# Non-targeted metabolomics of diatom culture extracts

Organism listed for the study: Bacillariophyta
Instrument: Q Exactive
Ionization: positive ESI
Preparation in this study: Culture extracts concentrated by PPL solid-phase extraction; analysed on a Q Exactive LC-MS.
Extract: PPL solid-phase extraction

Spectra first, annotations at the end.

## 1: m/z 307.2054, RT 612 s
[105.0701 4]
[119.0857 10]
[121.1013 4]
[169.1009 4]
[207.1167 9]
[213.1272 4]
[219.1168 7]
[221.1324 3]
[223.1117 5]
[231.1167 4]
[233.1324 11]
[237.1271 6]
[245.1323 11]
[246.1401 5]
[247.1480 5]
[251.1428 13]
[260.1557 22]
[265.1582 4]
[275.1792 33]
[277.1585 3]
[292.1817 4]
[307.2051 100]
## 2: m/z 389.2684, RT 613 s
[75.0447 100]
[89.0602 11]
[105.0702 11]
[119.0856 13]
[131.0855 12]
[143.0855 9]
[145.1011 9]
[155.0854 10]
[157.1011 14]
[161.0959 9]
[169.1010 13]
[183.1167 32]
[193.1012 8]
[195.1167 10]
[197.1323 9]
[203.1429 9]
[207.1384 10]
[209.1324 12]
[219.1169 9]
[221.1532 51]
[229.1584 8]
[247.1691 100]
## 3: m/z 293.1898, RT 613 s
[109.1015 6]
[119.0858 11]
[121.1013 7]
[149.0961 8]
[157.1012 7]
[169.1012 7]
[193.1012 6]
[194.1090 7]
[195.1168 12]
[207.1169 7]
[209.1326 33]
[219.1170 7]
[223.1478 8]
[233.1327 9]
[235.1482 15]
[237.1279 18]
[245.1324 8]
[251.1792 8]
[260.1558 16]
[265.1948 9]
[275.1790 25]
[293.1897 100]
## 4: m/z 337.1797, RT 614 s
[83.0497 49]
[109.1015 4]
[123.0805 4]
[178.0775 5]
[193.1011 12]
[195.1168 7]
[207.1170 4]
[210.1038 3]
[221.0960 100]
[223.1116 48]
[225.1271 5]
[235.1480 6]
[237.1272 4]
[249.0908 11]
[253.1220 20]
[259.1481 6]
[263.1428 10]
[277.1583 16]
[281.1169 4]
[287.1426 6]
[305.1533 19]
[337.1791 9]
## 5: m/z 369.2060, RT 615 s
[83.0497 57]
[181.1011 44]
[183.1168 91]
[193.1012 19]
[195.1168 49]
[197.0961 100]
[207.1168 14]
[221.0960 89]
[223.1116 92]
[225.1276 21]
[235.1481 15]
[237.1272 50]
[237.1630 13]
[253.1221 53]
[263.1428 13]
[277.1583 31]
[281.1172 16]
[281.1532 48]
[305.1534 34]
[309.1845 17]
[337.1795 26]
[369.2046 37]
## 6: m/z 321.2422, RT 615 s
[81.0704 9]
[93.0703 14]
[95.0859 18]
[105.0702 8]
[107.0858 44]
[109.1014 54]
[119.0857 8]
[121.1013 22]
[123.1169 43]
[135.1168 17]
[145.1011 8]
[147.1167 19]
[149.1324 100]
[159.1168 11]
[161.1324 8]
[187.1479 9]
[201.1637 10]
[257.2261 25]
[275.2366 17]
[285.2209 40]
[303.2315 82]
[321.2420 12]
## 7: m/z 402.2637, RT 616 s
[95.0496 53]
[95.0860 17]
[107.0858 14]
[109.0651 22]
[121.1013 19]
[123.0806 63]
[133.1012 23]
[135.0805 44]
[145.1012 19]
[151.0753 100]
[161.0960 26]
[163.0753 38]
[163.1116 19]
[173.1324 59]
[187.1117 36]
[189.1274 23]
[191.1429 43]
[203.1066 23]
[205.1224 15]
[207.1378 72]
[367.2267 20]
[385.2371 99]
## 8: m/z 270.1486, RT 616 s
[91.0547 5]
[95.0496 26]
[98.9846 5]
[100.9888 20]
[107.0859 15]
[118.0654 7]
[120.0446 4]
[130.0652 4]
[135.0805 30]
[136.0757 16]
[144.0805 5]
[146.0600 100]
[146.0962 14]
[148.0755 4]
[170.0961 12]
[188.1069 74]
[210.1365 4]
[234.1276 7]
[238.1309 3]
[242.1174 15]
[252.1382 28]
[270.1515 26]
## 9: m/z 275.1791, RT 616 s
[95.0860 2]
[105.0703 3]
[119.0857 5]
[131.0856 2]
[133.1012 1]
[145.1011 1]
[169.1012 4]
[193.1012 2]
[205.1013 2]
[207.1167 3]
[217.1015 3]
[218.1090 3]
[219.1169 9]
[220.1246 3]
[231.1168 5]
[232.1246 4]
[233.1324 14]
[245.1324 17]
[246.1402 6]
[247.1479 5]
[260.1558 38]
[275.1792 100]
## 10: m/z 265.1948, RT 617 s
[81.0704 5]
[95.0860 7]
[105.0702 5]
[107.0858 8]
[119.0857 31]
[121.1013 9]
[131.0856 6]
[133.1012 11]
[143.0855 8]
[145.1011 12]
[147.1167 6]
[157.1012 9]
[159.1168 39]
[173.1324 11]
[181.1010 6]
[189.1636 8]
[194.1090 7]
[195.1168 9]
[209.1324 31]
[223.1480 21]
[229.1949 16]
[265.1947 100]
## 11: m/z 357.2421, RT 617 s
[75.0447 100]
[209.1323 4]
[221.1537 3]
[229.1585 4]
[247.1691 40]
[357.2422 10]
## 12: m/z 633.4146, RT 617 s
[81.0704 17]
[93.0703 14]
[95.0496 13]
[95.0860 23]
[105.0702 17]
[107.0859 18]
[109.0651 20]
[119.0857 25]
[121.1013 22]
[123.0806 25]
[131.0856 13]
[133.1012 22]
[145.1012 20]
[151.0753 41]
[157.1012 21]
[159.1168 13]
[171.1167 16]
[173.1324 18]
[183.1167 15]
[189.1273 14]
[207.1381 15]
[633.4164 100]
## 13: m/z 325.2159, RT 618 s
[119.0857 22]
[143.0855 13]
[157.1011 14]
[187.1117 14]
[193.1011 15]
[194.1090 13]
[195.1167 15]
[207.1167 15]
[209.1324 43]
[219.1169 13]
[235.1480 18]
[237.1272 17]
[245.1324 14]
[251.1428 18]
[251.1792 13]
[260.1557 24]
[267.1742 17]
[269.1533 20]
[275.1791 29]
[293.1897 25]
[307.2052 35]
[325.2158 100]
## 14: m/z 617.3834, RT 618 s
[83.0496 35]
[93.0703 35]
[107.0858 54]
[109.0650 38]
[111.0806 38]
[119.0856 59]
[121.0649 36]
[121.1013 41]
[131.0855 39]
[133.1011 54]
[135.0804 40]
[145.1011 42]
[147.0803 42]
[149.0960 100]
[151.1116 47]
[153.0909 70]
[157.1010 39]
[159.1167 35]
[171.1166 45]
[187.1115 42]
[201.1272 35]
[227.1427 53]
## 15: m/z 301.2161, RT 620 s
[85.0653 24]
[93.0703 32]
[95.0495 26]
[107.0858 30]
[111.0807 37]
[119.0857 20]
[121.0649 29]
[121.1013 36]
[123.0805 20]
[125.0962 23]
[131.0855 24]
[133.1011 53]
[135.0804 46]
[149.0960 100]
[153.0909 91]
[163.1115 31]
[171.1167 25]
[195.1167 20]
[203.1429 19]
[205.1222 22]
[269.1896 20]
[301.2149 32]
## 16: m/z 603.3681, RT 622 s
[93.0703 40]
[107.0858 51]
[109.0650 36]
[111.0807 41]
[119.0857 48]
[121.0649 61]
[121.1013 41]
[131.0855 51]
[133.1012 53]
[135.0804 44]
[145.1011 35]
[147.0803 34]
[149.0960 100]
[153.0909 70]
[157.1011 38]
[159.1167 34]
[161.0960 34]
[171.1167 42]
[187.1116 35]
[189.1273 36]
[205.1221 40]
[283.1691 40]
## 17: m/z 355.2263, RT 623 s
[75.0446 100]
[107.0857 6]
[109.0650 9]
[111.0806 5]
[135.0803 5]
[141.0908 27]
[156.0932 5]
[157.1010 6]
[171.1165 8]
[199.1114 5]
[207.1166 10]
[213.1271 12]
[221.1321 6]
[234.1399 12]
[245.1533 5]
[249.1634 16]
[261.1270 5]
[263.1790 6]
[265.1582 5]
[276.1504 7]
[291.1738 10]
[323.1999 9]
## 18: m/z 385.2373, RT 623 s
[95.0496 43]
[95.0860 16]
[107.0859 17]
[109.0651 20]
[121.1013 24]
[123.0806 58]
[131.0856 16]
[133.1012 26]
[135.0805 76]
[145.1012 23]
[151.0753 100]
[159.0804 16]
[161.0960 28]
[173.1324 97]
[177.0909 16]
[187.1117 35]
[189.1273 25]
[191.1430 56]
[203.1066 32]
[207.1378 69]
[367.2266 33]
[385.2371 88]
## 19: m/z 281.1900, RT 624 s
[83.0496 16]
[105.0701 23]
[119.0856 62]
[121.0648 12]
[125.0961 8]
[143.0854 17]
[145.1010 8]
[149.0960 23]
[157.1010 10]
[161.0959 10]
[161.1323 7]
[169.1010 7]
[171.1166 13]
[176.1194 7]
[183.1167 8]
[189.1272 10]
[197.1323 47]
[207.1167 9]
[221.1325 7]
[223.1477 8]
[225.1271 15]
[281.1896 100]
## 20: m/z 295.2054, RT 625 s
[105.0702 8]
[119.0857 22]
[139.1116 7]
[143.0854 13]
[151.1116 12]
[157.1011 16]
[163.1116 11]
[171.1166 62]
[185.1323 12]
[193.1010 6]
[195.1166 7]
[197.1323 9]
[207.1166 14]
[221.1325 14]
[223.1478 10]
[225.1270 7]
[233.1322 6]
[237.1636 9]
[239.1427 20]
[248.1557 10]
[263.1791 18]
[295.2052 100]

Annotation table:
1 (307.2054): Best ion formula, uncertain: C22H27O+.
Peak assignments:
  105.0701 = C8H9+
  119.0857 = C9H11+
  169.1009 = C13H13+
  207.1167 = C16H15+
  213.1272 = C15H17O+
  219.1168 = C17H15+
  221.1324 = C17H17+
  223.1117 = C16H15O+
  233.1324 = C18H17+
  237.1271 = C17H17O+
  245.1323 = C19H17+
  246.1401 = C19H18+•
  247.1480 = C19H19+
  251.1428 = C18H19O+
  260.1557 = C20H20+•
  265.1582 = C19H21O+
  275.1792 = C21H23+
  277.1585 = C20H21O+
  292.1817 = C21H24O+•
  307.2051 = C22H27O+ precursor
2 (389.2684): Ion formula C24H37O4+; adduct and structure open.
Peak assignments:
  75.0447 = C3H7O2+
  105.0702 = C8H9+
  119.0856 = C9H11+
  131.0855 = C10H11+
  143.0855 = C11H11+
  155.0854 = C12H11+
  157.1011 = C12H13+
  161.0959 = C11H13O+
  169.1010 = C13H13+
  183.1167 = C14H15+
  193.1012 = C15H13+
  195.1167 = C15H15+
  197.1323 = C15H17+
  203.1429 = C14H19O+
  207.1384 = C13H19O2+
  209.1324 = C16H17+
  221.1532 = C14H21O2+
  229.1584 = C16H21O+
  247.1691 = C16H23O2+
3 (293.1898): Ion formula C21H25O+; adduct and structure open.
Peak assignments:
  109.1015 = C8H13+
  119.0858 = C9H11+
  157.1012 = C12H13+
  169.1012 = C13H13+
  193.1012 = C15H13+
  194.1090 = C15H14+•
  195.1168 = C15H15+
  207.1169 = C16H15+
  209.1326 = C16H17+
  219.1170 = C17H15+
  223.1478 = C17H19+
  233.1327 = C18H17+
  235.1482 = C18H19+
  237.1279 = C17H17O+
  245.1324 = C19H17+
  251.1792 = C19H23+
  260.1558 = C20H20+•
  265.1948 = C20H25+
  275.1790 = C21H23+
  293.1897 = C21H25O+ precursor
4 (337.1797): Ion formula C22H25O3+; adduct and structure open. Estimated probability 0.96.
Peak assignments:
  83.0497 = C5H7O+
  193.1011 = C15H13+
  195.1168 = C15H15+
  221.0960 = C16H13O+
  223.1116 = C16H15O+
  225.1271 = C16H17O+
  235.1480 = C18H19+
  237.1272 = C17H17O+
  249.0908 = C17H13O2+
  253.1220 = C17H17O2+
  259.1481 = C20H19+
  263.1428 = C19H19O+
  277.1583 = C20H21O+
  287.1426 = C21H19O+
  305.1533 = C21H21O2+
  337.1791 = C22H25O3+ precursor
5 (369.2060): Ion formula C23H29O4+; adduct and structure open. Estimated probability 0.99.
Peak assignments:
  83.0497 = C5H7O+
  181.1011 = C14H13+
  183.1168 = C14H15+
  193.1012 = C15H13+
  195.1168 = C15H15+
  197.0961 = C14H13O+
  207.1168 = C16H15+
  221.0960 = C16H13O+
  223.1116 = C16H15O+
  225.1276 = C16H17O+
  235.1481 = C18H19+
  237.1272 = C17H17O+
  237.1630 = C18H21+
  253.1221 = C17H17O2+
  263.1428 = C19H19O+
  277.1583 = C20H21O+
  281.1172 = C18H17O3+
  281.1532 = C19H21O2+
  305.1534 = C21H21O2+
  309.1845 = C21H25O2+
  337.1795 = C22H25O3+
  369.2046 = C23H29O4+ precursor
6 (321.2422): Ion formula C20H33O3+; adduct and structure open.
Peak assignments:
  81.0704 = C6H9+
  93.0703 = C7H9+
  95.0859 = C7H11+
  105.0702 = C8H9+
  107.0858 = C8H11+
  109.1014 = C8H13+
  119.0857 = C9H11+
  123.1169 = C9H15+
  135.1168 = C10H15+
  147.1167 = C11H15+
  149.1324 = C11H17+
  159.1168 = C12H15+
  161.1324 = C12H17+
  187.1479 = C14H19+
  201.1637 = C15H21+
  257.2261 = C19H29+
  275.2366 = C19H31O+
  285.2209 = C20H29O+
  303.2315 = C20H31O2+
  321.2420 = C20H33O3+ precursor
7 (402.2637): Ion formula C24H36NO4+; adduct and structure open.
Peak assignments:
  95.0496 = C6H7O+
  95.0860 = C7H11+
  107.0858 = C8H11+
  109.0651 = C7H9O+
  151.0753 = C9H11O2+
  161.0960 = C11H13O+
  163.0753 = C10H11O2+
  163.1116 = C11H15O+
  173.1324 = C13H17+
  187.1117 = C13H15O+
  189.1274 = C13H17O+
  191.1429 = C13H19O+
  203.1066 = C13H15O2+
  205.1224 = C13H17O2+
  207.1378 = C13H19O2+
  367.2267 = C24H31O3+
  385.2371 = C24H33O4+
8 (270.1486): Ion formula C17H20NO2+; adduct and structure open. Estimated probability 1.00.
Peak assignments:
  91.0547 = C7H7+
  95.0496 = C6H7O+
  107.0859 = C8H11+
  118.0654 = C8H8N+
  130.0652 = C9H8N+
  136.0757 = C8H10NO+
  144.0805 = C10H10N+
  146.0600 = C9H8NO+
  146.0962 = C10H12N+
  170.0961 = C12H12N+
  188.1069 = C12H14NO+
  234.1276 = C17H16N+
  242.1174 = C15H16NO2+
  252.1382 = C17H18NO+
  270.1515 = C17H20NO2+ precursor
9 (275.1791): Best ion formula, uncertain: C21H23+. This ion alone may not settle the call. Co-elutes with 3, which gives this ion as a fragment: possibly formed in the source.
Peak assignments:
  95.0860 = C7H11+
  105.0703 = C8H9+
  119.0857 = C9H11+
  131.0856 = C10H11+
  169.1012 = C13H13+
  193.1012 = C15H13+
  205.1013 = C16H13+
  207.1167 = C16H15+
  217.1015 = C17H13+
  219.1169 = C17H15+
  231.1168 = C18H15+
  232.1246 = C18H16+•
  233.1324 = C18H17+
  245.1324 = C19H17+
  246.1402 = C19H18+•
  247.1479 = C19H19+
  260.1558 = C20H20+•
  275.1792 = C21H23+ precursor
10 (265.1948): Ion formula C20H25+; adduct and structure open.
Peak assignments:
  81.0704 = C6H9+
  95.0860 = C7H11+
  105.0702 = C8H9+
  107.0858 = C8H11+
  119.0857 = C9H11+
  131.0856 = C10H11+
  143.0855 = C11H11+
  147.1167 = C11H15+
  157.1012 = C12H13+
  159.1168 = C12H15+
  173.1324 = C13H17+
  181.1010 = C14H13+
  189.1636 = C14H21+
  194.1090 = C15H14+•
  195.1168 = C15H15+
  209.1324 = C16H17+
  223.1480 = C17H19+
  265.1947 = C20H25+ precursor
11 (357.2421): Ion formula C23H33O3+; adduct and structure open. Estimated probability 0.97.
Peak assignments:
  75.0447 = C3H7O2+
  247.1691 = C16H23O2+
  357.2422 = C23H33O3+ precursor
12 (633.4146): Ion C40H57O6+; neutral C40H56O6, RDBE 13; structure open.
Peak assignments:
  81.0704 = C6H9+
  93.0703 = C7H9+
  95.0496 = C6H7O+
  95.0860 = C7H11+
  105.0702 = C8H9+
  107.0859 = C8H11+
  109.0651 = C7H9O+
  119.0857 = C9H11+
  131.0856 = C10H11+
  151.0753 = C9H11O2+
  157.1012 = C12H13+
  159.1168 = C12H15+
  171.1167 = C13H15+
  173.1324 = C13H17+
  183.1167 = C14H15+
  189.1273 = C13H17O+
  207.1381 = C13H19O2+
  633.4164 = C40H57O6+ precursor
13 (325.2159): Ion formula C22H29O2+; adduct and structure open.
Peak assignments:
  119.0857 = C9H11+
  143.0855 = C11H11+
  157.1011 = C12H13+
  187.1117 = C13H15O+
  193.1011 = C15H13+
  194.1090 = C15H14+•
  195.1167 = C15H15+
  207.1167 = C16H15+
  209.1324 = C16H17+
  235.1480 = C18H19+
  237.1272 = C17H17O+
  245.1324 = C19H17+
  251.1428 = C18H19O+
  251.1792 = C19H23+
  260.1557 = C20H20+•
  267.1742 = C19H23O+
  269.1533 = C18H21O2+
  275.1791 = C21H23+
  293.1897 = C21H25O+
  307.2052 = C22H27O+
  325.2158 = C22H29O2+ precursor
14 (617.3834): The ion is best explained as C39H53O6+.
Peak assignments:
  83.0496 = C5H7O+
  93.0703 = C7H9+
  107.0858 = C8H11+
  109.0650 = C7H9O+
  111.0806 = C7H11O+
  119.0856 = C9H11+
  121.0649 = C8H9O+
  131.0855 = C10H11+
  147.0803 = C10H11O+
  151.1116 = C10H15O+
  153.0909 = C9H13O2+
  157.1010 = C12H13+
  159.1167 = C12H15+
  171.1166 = C13H15+
  187.1115 = C13H15O+
  201.1272 = C14H17O+
  227.1427 = C16H19O+
15 (301.2161): Ion formula C20H29O2+; adduct and structure open. Estimated probability 1.00.
Peak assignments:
  85.0653 = C5H9O+
  93.0703 = C7H9+
  95.0495 = C6H7O+
  107.0858 = C8H11+
  111.0807 = C7H11O+
  119.0857 = C9H11+
  121.0649 = C8H9O+
  125.0962 = C8H13O+
  131.0855 = C10H11+
  153.0909 = C9H13O2+
  163.1115 = C11H15O+
  171.1167 = C13H15+
  203.1429 = C14H19O+
  205.1222 = C13H17O2+
  269.1896 = C19H25O+
  301.2149 = C20H29O2+ precursor
16 (603.3681): Best formula C38H50O6 as [M+H]+; not identified further.
Peak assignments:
  93.0703 = C7H9+
  107.0858 = C8H11+
  109.0650 = C7H9O+
  111.0807 = C7H11O+
  119.0857 = C9H11+
  121.0649 = C8H9O+
  131.0855 = C10H11+
  147.0803 = C10H11O+
  153.0909 = C9H13O2+
  157.1011 = C12H13+
  159.1167 = C12H15+
  161.0960 = C11H13O+
  171.1167 = C13H15+
  187.1116 = C13H15O+
  189.1273 = C13H17O+
  205.1221 = C13H17O2+
  283.1691 = C19H23O2+
17 (355.2263): Ion formula C23H31O3+; adduct and structure open. Estimated probability 0.97.
Peak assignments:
  75.0446 = C3H7O2+
  107.0857 = C8H11+
  109.0650 = C7H9O+
  111.0806 = C7H11O+
  141.0908 = C8H13O2+
  157.1010 = C12H13+
  171.1165 = C13H15+
  199.1114 = C14H15O+
  207.1166 = C16H15+
  213.1271 = C15H17O+
  221.1321 = C17H17+
  234.1399 = C18H18+•
  245.1533 = C16H21O2+
  249.1634 = C19H21+
  263.1790 = C20H23+
  265.1582 = C19H21O+
  291.1738 = C21H23O+
  323.1999 = C22H27O2+
18 (385.2373): Ion formula C24H33O4+; adduct and structure open. Likely class: Steroids and steroid derivatives. Estimated probability 1.00.
Peak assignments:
  95.0496 = C6H7O+
  95.0860 = C7H11+
  107.0859 = C8H11+
  109.0651 = C7H9O+
  131.0856 = C10H11+
  151.0753 = C9H11O2+
  159.0804 = C11H11O+
  161.0960 = C11H13O+
  173.1324 = C13H17+
  177.0909 = C11H13O2+
  187.1117 = C13H15O+
  189.1273 = C13H17O+
  191.1430 = C13H19O+
  203.1066 = C13H15O2+
  207.1378 = C13H19O2+
  367.2266 = C24H31O3+
  385.2371 = C24H33O4+ precursor
19 (281.1900): Ion formula C20H25O+; adduct and structure open.
Peak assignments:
  83.0496 = C5H7O+
  105.0701 = C8H9+
  119.0856 = C9H11+
  121.0648 = C8H9O+
  125.0961 = C8H13O+
  143.0854 = C11H11+
  157.1010 = C12H13+
  161.0959 = C11H13O+
  161.1323 = C12H17+
  169.1010 = C13H13+
  171.1166 = C13H15+
  176.1194 = C12H16O+•
  183.1167 = C14H15+
  189.1272 = C13H17O+
  197.1323 = C15H17+
  207.1167 = C16H15+
  221.1325 = C17H17+
  223.1477 = C17H19+
  225.1271 = C16H17O+
  281.1896 = C20H25O+ precursor
20 (295.2054): Ion formula C21H27O+; adduct and structure open. Estimated probability 0.96.
Peak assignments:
  105.0702 = C8H9+
  119.0857 = C9H11+
  139.1116 = C9H15O+
  143.0854 = C11H11+
  151.1116 = C10H15O+
  157.1011 = C12H13+
  163.1116 = C11H15O+
  171.1166 = C13H15+
  185.1323 = C14H17+
  193.1010 = C15H13+
  195.1166 = C15H15+
  197.1323 = C15H17+
  207.1166 = C16H15+
  221.1325 = C17H17+
  223.1478 = C17H19+
  225.1270 = C16H17O+
  233.1322 = C18H17+
  237.1636 = C18H21+
  239.1427 = C17H19O+
  248.1557 = C19H20+•
  263.1791 = C20H23+
  295.2052 = C21H27O+ precursor
